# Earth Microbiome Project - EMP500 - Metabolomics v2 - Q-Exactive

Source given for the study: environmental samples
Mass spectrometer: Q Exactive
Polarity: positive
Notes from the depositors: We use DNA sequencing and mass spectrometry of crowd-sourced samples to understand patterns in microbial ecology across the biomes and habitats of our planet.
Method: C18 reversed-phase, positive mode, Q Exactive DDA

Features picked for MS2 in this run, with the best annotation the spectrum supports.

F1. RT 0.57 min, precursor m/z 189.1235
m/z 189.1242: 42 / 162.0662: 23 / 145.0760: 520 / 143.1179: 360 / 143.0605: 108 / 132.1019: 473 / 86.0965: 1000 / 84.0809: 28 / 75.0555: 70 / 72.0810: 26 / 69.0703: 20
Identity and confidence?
Likely formula C8H16N2O3 ([M+H]+, ion C8H17N2O3+). Class: Carboxylic acids and derivatives.
Peak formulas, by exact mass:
  189.1242: C8H17N2O3+ (precursor)
  143.1179: C7H15N2O+ loss of CH2O2
  132.1019: C6H14NO2+ loss of C2H3NO
  86.0965: C5H12N+ loss of C3H5NO3
  75.0555: C2H7N2O+ loss of C6H10O2
Chance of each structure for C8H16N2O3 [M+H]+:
  Gly-Ile, CCC(C)C(NC(=O)CN)C(=O)O: 0.15
  Gly-Leu, CC(C)CC(NC(=O)CN)C(=O)O: 0.12
  something else: 0.73

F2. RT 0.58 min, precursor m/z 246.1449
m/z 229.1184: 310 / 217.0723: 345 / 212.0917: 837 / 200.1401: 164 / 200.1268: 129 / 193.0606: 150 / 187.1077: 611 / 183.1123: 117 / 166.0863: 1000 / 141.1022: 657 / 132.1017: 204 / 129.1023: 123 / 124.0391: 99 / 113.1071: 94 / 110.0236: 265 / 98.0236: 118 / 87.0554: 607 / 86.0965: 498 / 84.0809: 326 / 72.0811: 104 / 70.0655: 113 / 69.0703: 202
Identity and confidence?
Likely formula C10H19N3O4 ([M+H]+, ion C10H20N3O4+). Class: Carboxylic acids and derivatives.
Peak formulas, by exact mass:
  229.1184: C10H17N2O4+ loss of NH3
  200.1401: C9H18N3O2+ loss of CH2O2
  187.1077: C8H15N2O3+ loss of C2H5NO
  183.1123: C9H15N2O2+ loss of CH5NO2
  166.0863: C9H12NO2+ loss of CH8N2O2
  141.1022: C7H13N2O+ loss of C3H7NO3
  132.1017: C6H14NO2+ loss of C4H6N2O2
  129.1023: C6H13N2O+ loss of C4H7NO3
  124.0391: C6H6NO2+ loss of C4H14N2O2
  113.1071: C6H13N2+ loss of C4H7NO4
  110.0236: C5H4NO2+ loss of C5H16N2O2
  98.0236: C4H4NO2+ loss of C6H16N2O2
  87.0554: C3H7N2O+ loss of C7H13NO3
  86.0965: C5H12N+ loss of C5H8N2O4
  84.0809: C5H10N+ loss of C5H10N2O4
  72.0811: C4H10N+ loss of C6H10N2O4
  70.0655: C4H8N+ loss of C6H12N2O4
  69.0703: C5H9+ loss of C5H11N3O4
Chance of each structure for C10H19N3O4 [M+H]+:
  Asparaginyl-Isoleucine, CCC(C)C(NC(=O)C(N)CC(N)=O)C(=O)O: 0.18
  Asn-Leu, CC(C)CC(NC(=O)C(N)CC(N)=O)C(=O)O: 0.04
  something else: 0.78

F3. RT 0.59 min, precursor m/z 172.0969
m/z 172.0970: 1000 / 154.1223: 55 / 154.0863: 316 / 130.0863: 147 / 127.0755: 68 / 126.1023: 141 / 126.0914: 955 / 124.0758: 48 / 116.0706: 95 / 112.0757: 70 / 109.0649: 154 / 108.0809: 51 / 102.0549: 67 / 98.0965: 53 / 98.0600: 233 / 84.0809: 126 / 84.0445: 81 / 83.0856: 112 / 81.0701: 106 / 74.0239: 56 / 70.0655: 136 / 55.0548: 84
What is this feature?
Likely formula C8H13NO3 ([M+H]+, ion C8H14NO3+).
Peak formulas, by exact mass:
  172.0970: C8H14NO3+ (precursor)
  154.0863: C8H12NO2+ loss of H2O
  130.0863: C6H12NO2+ loss of C2H2O
  127.0755: C7H11O2+ loss of CH3NO
  126.0914: C7H12NO+ loss of CH2O2
  124.0758: C7H10NO+ loss of CH4O2
  116.0706: C5H10NO2+ loss of C3H4O
  112.0757: C6H10NO+ loss of C2H4O2
  109.0649: C7H9O+ loss of CH5NO2
  108.0809: C7H10N+ loss of CH2O2 + H2O
  102.0549: C4H8NO2+ loss of C4H6O
  98.0965: C6H12N+ loss of C2H2O3
  98.0600: C5H8NO+ loss of C3H6O2
  84.0809: C5H10N+ loss of C3H4O3
  84.0445: C4H6NO+ loss of C4H8O2
  83.0856: C6H11+ loss of C2H3NO3
  81.0701: C6H9+ loss of C2H5NO3
  74.0239: C2H4NO2+ loss of C6H10O
  70.0655: C4H8N+ loss of C4H6O3
  55.0548: C4H7+ loss of C4H7NO3
Chance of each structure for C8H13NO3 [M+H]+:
  8-oxoazocane-2-carboxylic acid, O=C1CCCCCC(C(=O)O)N1: 0.07
  2-hexenoylglycine, CCCC=CC(=O)C(N)C(=O)O: 0.06
  1-propanoylproline, CCC(=O)N1CCCC1C(=O)O: 0.03
  something else: 0.84

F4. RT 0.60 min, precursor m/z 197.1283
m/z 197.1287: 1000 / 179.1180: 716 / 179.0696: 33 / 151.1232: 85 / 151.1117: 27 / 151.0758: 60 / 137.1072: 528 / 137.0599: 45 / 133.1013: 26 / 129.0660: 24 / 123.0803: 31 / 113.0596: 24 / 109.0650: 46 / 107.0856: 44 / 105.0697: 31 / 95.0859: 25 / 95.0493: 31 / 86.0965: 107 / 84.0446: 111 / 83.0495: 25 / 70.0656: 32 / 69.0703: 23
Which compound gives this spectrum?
The ion is C10H17N2O2+. Possibly formed in the source.
Peak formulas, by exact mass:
  197.1287: C10H17N2O2+ (precursor)
  179.1180: C10H15N2O+ loss of H2O
  151.1232: C9H15N2+ loss of CH2O2
  151.0758: C9H11O2+ loss of CH6N2
  137.1072: C8H13N2+ loss of C2H4O2
  137.0599: C8H9O2+ loss of C2H8N2
  123.0803: C8H11O+ loss of C2H6N2O
  109.0650: C7H9O+ loss of C3H8N2O
  107.0856: C8H11+ loss of C2H6N2O2
  105.0697: C8H9+ loss of C2H8N2O2
  95.0493: C6H7O+ loss of C4H10N2O
  86.0965: C5H12N+ loss of C5H5NO2
  84.0446: C4H6NO+ loss of C6H11NO
  70.0656: C4H8N+ loss of C6H9NO2

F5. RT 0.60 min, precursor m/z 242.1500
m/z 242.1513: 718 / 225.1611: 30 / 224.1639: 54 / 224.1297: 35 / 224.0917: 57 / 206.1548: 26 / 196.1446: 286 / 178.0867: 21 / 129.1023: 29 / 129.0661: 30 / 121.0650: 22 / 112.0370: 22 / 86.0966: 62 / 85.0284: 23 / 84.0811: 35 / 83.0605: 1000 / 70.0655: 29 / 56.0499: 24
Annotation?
The ion is C11H20N3O3+. Class: Carboxylic acids and derivatives.
Peak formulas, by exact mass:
  242.1513: C11H20N3O3+ (precursor)
  196.1446: C10H18N3O+ loss of CH2O2
  86.0966: C5H12N+ loss of C6H8N2O3
  83.0605: C4H7N2+ loss of C7H13NO3

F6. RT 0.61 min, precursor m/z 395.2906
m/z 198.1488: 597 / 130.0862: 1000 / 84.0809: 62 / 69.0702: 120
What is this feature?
The ion is C22H39N2O4+.
Peak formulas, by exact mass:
  198.1488: C11H20NO2+ loss of C11H19NO2
  130.0862: C6H12NO2+
  84.0809: C5H10N+
  69.0702: C5H9+

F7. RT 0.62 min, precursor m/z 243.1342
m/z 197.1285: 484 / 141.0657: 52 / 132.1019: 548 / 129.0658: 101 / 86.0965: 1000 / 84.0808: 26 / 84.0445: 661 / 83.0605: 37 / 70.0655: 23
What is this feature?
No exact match. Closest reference: Pyroglutamylvaline, CC(C)C(NC(=O)C1CCC(=O)N1)C(=O)O ([M+H]+ 229.1183), shifted by +14.0157 (+CH2). (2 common, 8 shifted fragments) So [M+H]+ of C11H18N2O4. Suggests one more CH2 (methylated form or homolog). Treat the relationship as a lead only.
Peak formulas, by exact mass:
  197.1285: C10H17N2O2+ loss of CH2O2
  132.1019: C6H14NO2+ loss of C5H5NO2
  129.0658: C5H9N2O2+ loss of C6H10O2
  86.0965: C5H12N+ loss of C6H7NO4
  84.0808: C5H10N+ loss of C6H9NO4
  84.0445: C4H6NO+ loss of C7H13NO3
  70.0655: C4H8N+ loss of C7H11NO4

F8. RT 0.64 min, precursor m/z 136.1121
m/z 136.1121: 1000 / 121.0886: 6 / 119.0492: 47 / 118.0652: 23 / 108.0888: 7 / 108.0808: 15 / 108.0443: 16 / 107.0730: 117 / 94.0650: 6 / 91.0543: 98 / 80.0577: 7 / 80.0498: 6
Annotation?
The ion is C9H14N+.
Peak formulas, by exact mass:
  136.1121: C9H14N+ (precursor)
  108.0808: C7H10N+ loss of C2H4
  107.0730: C7H9N+•
  94.0650: C6H8N+ loss of C3H6
  91.0543: C7H7+ loss of C2H7N
  80.0498: C5H6N+ loss of C4H8

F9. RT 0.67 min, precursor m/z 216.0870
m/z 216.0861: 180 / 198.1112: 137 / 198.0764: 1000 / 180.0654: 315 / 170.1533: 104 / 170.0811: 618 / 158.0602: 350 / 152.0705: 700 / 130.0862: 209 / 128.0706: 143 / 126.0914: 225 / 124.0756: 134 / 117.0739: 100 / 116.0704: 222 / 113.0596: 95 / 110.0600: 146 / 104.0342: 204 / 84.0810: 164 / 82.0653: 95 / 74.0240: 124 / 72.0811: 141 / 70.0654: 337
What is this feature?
Likely formula C9H13NO5 ([M+H]+, ion C9H14NO5+).
Peak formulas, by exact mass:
  216.0861: C9H14NO5+ (precursor)
  198.0764: C9H12NO4+ loss of H2O
  180.0654: C9H10NO3+ loss of 2 H2O
  170.0811: C8H12NO3+ loss of CH2O2
  152.0705: C8H10NO2+ loss of CH2O2 + H2O
  130.0862: C6H12NO2+ loss of C3H2O3
  128.0706: C6H10NO2+ loss of C3H4O3
  126.0914: C7H12NO+ loss of C2H2O4
  124.0756: C7H10NO+ loss of C2H4O4
  116.0704: C5H10NO2+ loss of C4H4O3
  113.0596: C6H9O2+ loss of C3H5NO3
  110.0600: C6H8NO+ loss of C3H6O4
  104.0342: C3H6NO3+ loss of C6H8O2
  84.0810: C5H10N+ loss of C4H4O5
  82.0653: C5H8N+ loss of C4H6O5
  74.0240: C2H4NO2+ loss of C7H10O3
  72.0811: C4H10N+ loss of C5H4O5
  70.0654: C4H8N+ loss of C5H6O5

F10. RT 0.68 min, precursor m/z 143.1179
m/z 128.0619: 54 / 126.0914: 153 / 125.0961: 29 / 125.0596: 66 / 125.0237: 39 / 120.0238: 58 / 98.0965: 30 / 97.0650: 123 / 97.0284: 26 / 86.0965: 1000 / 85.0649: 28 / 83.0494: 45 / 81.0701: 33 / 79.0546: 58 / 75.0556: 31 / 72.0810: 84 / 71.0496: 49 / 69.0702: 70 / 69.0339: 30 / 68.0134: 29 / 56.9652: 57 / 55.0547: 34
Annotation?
The ion is C7H15N2O+.
Peak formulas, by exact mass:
  126.0914: C7H12NO+ loss of NH3
  97.0650: C6H9O+ loss of CH6N2
  86.0965: C5H12N+ loss of C2H3NO
  83.0494: C5H7O+ loss of C2H8N2
  79.0546: C6H7+ loss of CH8N2O
  72.0810: C4H10N+ loss of C3H5NO
  71.0496: C4H7O+ loss of C3H8N2
  69.0702: C5H9+ loss of C2H6N2O

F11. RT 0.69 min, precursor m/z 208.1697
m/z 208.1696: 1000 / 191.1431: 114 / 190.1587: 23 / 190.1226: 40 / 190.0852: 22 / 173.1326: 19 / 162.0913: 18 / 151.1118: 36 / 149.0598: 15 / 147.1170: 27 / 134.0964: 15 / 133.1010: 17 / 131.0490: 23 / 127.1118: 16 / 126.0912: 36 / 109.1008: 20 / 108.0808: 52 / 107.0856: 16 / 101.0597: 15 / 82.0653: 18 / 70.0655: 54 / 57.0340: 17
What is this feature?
The ion is C13H22NO+.
Peak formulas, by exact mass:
  208.1696: C13H22NO+ (precursor)
  191.1431: C13H19O+ loss of NH3
  190.1587: C13H20N+ loss of H2O
  173.1326: C13H17+ loss of H2O + NH3
  151.1118: C10H15O+ loss of C3H7N
  134.0964: C9H12N+ loss of C4H10O
  127.1118: C8H15O+ loss of C5H7N
  126.0912: C7H12NO+ loss of C6H10
  109.1008: C8H13+ loss of C5H9NO
  108.0808: C7H10N+ loss of C6H12O
  107.0856: C8H11+ loss of C5H11NO
  82.0653: C5H8N+ loss of C8H14O
  70.0655: C4H8N+ loss of C9H14O
  57.0340: C3H5O+ loss of C10H17N

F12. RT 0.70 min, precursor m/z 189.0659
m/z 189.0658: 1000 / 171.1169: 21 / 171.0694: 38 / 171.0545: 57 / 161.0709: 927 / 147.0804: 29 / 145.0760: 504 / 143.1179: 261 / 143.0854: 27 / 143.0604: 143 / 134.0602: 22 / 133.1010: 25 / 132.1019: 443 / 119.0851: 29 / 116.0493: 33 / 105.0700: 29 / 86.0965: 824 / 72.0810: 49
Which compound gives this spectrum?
Likely formula C10H8N2O2 ([M+H]+, ion C10H9N2O2+).
Peak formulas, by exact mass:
  189.0658: C10H9N2O2+ (precursor)
  171.0545: C10H7N2O+ loss of H2O
  161.0709: C9H9N2O+ loss of CO
  145.0760: C9H9N2+ loss of CO2
  143.0604: C9H7N2+ loss of CH2O2

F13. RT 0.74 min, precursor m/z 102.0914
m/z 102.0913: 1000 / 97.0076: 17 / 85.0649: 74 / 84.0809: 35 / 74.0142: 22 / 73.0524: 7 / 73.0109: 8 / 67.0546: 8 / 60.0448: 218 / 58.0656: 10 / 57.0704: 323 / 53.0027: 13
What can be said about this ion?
The ion is C5H12NO+.
Peak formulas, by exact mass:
  102.0913: C5H12NO+ (precursor)
  85.0649: C5H9O+ loss of NH3
  84.0809: C5H10N+ loss of H2O
  60.0448: C2H6NO+ loss of C3H6
  57.0704: C4H9+ loss of CH3NO

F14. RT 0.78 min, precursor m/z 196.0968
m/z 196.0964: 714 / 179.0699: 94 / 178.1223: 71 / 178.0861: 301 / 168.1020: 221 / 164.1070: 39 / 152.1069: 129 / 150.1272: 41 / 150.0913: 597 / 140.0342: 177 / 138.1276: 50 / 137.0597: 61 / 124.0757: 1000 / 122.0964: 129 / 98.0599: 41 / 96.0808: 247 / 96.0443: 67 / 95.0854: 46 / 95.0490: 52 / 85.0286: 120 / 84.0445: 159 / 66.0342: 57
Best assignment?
The ion is C10H14NO3+.
Peak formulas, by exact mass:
  196.0964: C10H14NO3+ (precursor)
  179.0699: C10H11O3+ loss of NH3
  178.0861: C10H12NO2+ loss of H2O
  168.1020: C9H14NO2+ loss of CO
  152.1069: C9H14NO+ loss of CO2
  150.0913: C9H12NO+ loss of CH2O2
  140.0342: C6H6NO3+ loss of C4H8
  137.0597: C8H9O2+ loss of C2H5NO
  124.0757: C7H10NO+ loss of C3H4O2
  122.0964: C8H12N+ loss of C2H2O3
  98.0599: C5H8NO+ loss of C5H6O2
  96.0808: C6H10N+ loss of C4H4O3
  96.0443: C5H6NO+ loss of C5H8O2
  95.0854: C7H11+ loss of C3H3NO3
  95.0490: C6H7O+ loss of C4H7NO2
  85.0286: C4H5O2+ loss of C6H9NO
  84.0445: C4H6NO+ loss of C6H8O2
  66.0342: C4H4N+ loss of C6H10O3

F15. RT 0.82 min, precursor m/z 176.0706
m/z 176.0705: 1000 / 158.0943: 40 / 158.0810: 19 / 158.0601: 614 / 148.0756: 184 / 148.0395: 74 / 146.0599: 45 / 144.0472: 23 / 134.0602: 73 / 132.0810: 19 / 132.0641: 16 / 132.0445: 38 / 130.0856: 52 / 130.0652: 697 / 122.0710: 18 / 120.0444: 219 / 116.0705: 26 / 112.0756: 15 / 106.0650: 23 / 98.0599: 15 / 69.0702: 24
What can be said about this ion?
Likely formula C10H9NO2 ([M+H]+, ion C10H10NO2+).
Peak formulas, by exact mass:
  176.0705: C10H10NO2+ (precursor)
  158.0601: C10H8NO+ loss of H2O
  148.0756: C9H10NO+ loss of CO
  148.0395: C8H6NO2+ loss of C2H4
  146.0599: C9H8NO+ loss of CH2O
  134.0602: C8H8NO+ loss of C2H2O
  132.0445: C8H6NO+ loss of C2H4O
  130.0652: C9H8N+ loss of CH2O2
  120.0444: C7H6NO+ loss of C3H4O

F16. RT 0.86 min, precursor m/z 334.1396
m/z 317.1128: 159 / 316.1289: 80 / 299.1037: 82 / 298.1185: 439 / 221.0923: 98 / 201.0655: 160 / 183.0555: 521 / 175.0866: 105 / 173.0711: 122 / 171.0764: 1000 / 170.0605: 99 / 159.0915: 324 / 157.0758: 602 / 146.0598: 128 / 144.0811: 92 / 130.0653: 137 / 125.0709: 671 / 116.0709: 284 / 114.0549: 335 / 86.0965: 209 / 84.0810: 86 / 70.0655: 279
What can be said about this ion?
Likely formula C16H19N3O5 ([M+H]+, ion C16H20N3O5+). Class: Carboxylic acids and derivatives.
Peak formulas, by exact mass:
  317.1128: C16H17N2O5+ loss of NH3
  316.1289: C16H18N3O4+ loss of H2O
  299.1037: C16H15N2O4+ loss of H2O + NH3
  298.1185: C16H16N3O3+ loss of 2 H2O
  221.0923: C11H13N2O3+ loss of C5H7NO2
  201.0655: C11H9N2O2+ loss of C5H11NO3
  183.0555: C11H7N2O+ loss of C5H13NO4
  175.0866: C10H11N2O+ loss of C6H9NO4
  173.0711: C10H9N2O+ loss of C6H11NO4
  171.0764: C7H11N2O3+ loss of C9H9NO2
  170.0605: C11H8NO+ loss of C5H12N2O4
  159.0915: C10H11N2+ loss of C6H9NO5
  157.0758: C10H9N2+ loss of C6H11NO5
  146.0598: C9H8NO+ loss of C7H12N2O4
  144.0811: C10H10N+ loss of C6H10N2O5
  130.0653: C9H8N+
  125.0709: C6H9N2O+
  116.0709: C5H10NO2+
  114.0549: C5H8NO2+
  86.0965: C5H12N+
  84.0810: C5H10N+
  70.0655: C4H8N+
Chance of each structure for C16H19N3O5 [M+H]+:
  NC(CC1(O)C(=O)Nc2ccccc21)C(=O)N1CCCC1C(=O)O (in silico): 0.18
  something else: 0.82

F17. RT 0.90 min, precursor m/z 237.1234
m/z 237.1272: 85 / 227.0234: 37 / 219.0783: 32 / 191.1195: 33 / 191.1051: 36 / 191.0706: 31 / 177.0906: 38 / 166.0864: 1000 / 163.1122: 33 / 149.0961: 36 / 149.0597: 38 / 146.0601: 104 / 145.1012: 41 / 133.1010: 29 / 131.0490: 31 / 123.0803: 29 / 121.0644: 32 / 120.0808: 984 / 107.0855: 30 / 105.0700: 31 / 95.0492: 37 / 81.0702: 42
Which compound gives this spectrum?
Likely formula C12H16N2O3 ([M+H]+, ion C12H17N2O3+). Class: Carboxylic acids and derivatives.
Peak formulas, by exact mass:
  166.0864: C9H12NO2+ loss of C3H5NO
  146.0601: C9H8NO+ loss of C3H9NO2
  120.0808: C8H10N+ loss of C4H7NO3
  81.0702: C6H9+ loss of C6H8N2O3
Chance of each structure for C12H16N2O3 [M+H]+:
  Ala-phe, CC(N)C(=O)NC(Cc1ccccc1)C(=O)O: 0.29
  something else: 0.71

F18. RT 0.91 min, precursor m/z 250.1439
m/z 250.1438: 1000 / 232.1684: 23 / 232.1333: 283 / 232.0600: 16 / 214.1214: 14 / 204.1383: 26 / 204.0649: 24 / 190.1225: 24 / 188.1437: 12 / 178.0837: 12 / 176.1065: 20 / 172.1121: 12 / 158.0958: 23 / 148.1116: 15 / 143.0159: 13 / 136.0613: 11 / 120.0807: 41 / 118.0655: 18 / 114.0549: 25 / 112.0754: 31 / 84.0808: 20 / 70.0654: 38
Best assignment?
The ion is C14H20NO3+.
Peak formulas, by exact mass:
  250.1438: C14H20NO3+ (precursor)
  232.1333: C14H18NO2+ loss of H2O
  204.1383: C13H18NO+ loss of CH2O2
  190.1225: C12H16NO+ loss of C2H4O2
  188.1437: C13H18N+ loss of CH2O3
  176.1065: C11H14NO+ loss of C3H6O2
  172.1121: C12H14N+ loss of C2H6O3
  158.0958: C11H12N+ loss of C3H8O3
  148.1116: C10H14N+ loss of C4H6O3
  120.0807: C8H10N+ loss of C6H10O3
  118.0655: C8H8N+ loss of C6H12O3
  114.0549: C5H8NO2+ loss of C9H12O
  112.0754: C6H10NO+ loss of C8H10O2
  84.0808: C5H10N+ loss of C9H10O3
  70.0654: C4H8N+ loss of C10H12O3

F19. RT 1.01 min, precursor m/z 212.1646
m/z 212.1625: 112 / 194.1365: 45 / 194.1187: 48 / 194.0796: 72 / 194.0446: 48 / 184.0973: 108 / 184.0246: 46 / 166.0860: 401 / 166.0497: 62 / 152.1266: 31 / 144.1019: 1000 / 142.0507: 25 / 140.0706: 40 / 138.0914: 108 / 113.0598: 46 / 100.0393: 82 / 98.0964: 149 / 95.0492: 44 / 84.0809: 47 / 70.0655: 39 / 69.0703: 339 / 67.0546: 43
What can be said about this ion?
The ion is C12H22NO2+.
Peak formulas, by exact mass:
  212.1625: C12H22NO2+ (precursor)
  144.1019: C7H14NO2+ loss of C5H8
  138.0914: C8H12NO+ loss of C4H10O
  113.0598: C6H9O2+ loss of C6H13N
  100.0393: C4H6NO2+ loss of C8H16
  98.0964: C6H12N+ loss of C6H10O2
  95.0492: C6H7O+ loss of C6H15NO
  84.0809: C5H10N+ loss of C7H12O2
  69.0703: C5H9+ loss of C7H13NO2
  67.0546: C5H7+ loss of C7H15NO2

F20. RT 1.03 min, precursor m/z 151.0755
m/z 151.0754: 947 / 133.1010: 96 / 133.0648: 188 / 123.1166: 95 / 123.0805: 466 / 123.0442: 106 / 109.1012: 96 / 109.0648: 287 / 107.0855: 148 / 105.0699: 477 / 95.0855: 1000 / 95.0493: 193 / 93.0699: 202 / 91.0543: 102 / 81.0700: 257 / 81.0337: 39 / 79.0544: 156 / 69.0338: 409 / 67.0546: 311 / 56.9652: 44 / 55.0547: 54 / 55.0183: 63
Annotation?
The ion is C9H11O2+.
Peak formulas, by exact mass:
  151.0754: C9H11O2+ (precursor)
  133.0648: C9H9O+ loss of H2O
  123.0805: C8H11O+ loss of CO
  123.0442: C7H7O2+ loss of C2H4
  109.0648: C7H9O+ loss of C2H2O
  107.0855: C8H11+ loss of CO2
  105.0699: C8H9+ loss of CH2O2
  95.0855: C7H11+ loss of C2O2
  95.0493: C6H7O+ loss of C3H4O
  93.0699: C7H9+ loss of C2H2O2
  91.0543: C7H7+ loss of C2H4O2
  81.0700: C6H9+ loss of C3H2O2
  79.0544: C6H7+ loss of C3H4O2
  69.0338: C4H5O+ loss of C5H6O
  67.0546: C5H7+ loss of C4H4O2
  55.0547: C4H7+ loss of C5H4O2
  55.0183: C3H3O+ loss of C6H8O

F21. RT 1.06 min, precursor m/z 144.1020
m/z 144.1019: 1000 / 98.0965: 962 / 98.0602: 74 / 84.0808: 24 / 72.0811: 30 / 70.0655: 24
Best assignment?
The ion is C7H14NO2+.
Peak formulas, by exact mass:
  144.1019: C7H14NO2+ (precursor)
  98.0965: C6H12N+ loss of CH2O2
  98.0602: C5H8NO+ loss of C2H6O

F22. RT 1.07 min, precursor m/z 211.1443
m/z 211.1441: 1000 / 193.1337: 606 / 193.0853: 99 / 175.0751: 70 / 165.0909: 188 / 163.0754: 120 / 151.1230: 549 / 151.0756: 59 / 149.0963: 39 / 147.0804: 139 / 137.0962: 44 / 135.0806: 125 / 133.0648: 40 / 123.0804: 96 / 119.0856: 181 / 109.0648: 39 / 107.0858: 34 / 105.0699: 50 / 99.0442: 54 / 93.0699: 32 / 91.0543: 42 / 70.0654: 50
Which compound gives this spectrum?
Likely formula C11H18N2O2 ([M+H]+, ion C11H19N2O2+).
Peak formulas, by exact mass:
  211.1441: C11H19N2O2+ (precursor)
  193.1337: C11H17N2O+ loss of H2O
  165.0909: C10H13O2+ loss of CH6N2
  151.1230: C9H15N2+ loss of C2H4O2
  151.0756: C9H11O2+ loss of C2H8N2
  149.0963: C10H13O+ loss of CH6N2O
  147.0804: C10H11O+ loss of CH8N2O
  137.0962: C9H13O+ loss of C2H6N2O
  135.0806: C9H11O+ loss of C2H8N2O
  133.0648: C9H9O+ loss of C2H10N2O
  123.0804: C8H11O+ loss of C3H8N2O
  119.0856: C9H11+ loss of C2H8N2O2
  109.0648: C7H9O+ loss of C4H10N2O
  107.0858: C8H11+ loss of C3H8N2O2
  105.0699: C8H9+ loss of C3H10N2O2
  99.0442: C5H7O2+ loss of C6H12N2
  93.0699: C7H9+ loss of C4H10N2O2
  91.0543: C7H7+ loss of C4H12N2O2
  70.0654: C4H8N+ loss of C7H11NO2

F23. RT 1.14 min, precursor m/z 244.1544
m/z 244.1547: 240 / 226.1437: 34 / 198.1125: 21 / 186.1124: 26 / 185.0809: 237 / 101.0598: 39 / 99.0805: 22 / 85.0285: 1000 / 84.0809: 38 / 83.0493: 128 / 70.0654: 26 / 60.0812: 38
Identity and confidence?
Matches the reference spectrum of CAR 5:1: C12H22NO4, ion [M]+. The chain is known only by its carbons and double bonds.
Peak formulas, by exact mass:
  244.1547: C12H22NO4+ (precursor)
  185.0809: C9H13O4+ loss of C3H9N
  101.0598: C5H9O2+ loss of C7H13NO2
  85.0285: C4H5O2+ loss of C8H17NO2
  83.0493: C5H7O+ loss of C7H15NO3
  60.0812: C3H10N+ loss of C9H12O4

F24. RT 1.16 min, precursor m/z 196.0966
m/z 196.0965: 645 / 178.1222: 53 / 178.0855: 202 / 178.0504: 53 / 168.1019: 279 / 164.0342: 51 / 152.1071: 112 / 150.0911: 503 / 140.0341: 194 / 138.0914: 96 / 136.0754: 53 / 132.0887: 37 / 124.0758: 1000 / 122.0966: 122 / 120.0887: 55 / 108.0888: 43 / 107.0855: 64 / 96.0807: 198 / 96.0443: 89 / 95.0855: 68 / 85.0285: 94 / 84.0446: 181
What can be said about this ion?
The ion is C10H14NO3+.
Peak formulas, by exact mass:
  196.0965: C10H14NO3+ (precursor)
  178.0855: C10H12NO2+ loss of H2O
  168.1019: C9H14NO2+ loss of CO
  152.1071: C9H14NO+ loss of CO2
  150.0911: C9H12NO+ loss of CH2O2
  140.0341: C6H6NO3+ loss of C4H8
  138.0914: C8H12NO+ loss of C2H2O2
  136.0754: C8H10NO+ loss of C2H4O2
  124.0758: C7H10NO+ loss of C3H4O2
  122.0966: C8H12N+ loss of C2H2O3
  107.0855: C8H11+ loss of C2H3NO3
  96.0807: C6H10N+ loss of C4H4O3
  96.0443: C5H6NO+ loss of C5H8O2
  95.0855: C7H11+ loss of C3H3NO3
  85.0285: C4H5O2+ loss of C6H9NO
  84.0446: C4H6NO+ loss of C6H8O2

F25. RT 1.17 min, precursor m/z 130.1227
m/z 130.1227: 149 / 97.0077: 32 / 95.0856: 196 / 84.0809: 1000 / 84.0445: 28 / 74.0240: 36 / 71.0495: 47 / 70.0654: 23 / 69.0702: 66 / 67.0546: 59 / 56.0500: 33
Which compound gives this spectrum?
The ion is C7H16NO+.
Peak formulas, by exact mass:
  130.1227: C7H16NO+ (precursor)
  95.0856: C7H11+ loss of H2O + NH3
  84.0809: C5H10N+ loss of C2H6O
  71.0495: C4H7O+ loss of C3H9N
  69.0702: C5H9+ loss of C2H7NO
  67.0546: C5H7+ loss of C2H9NO
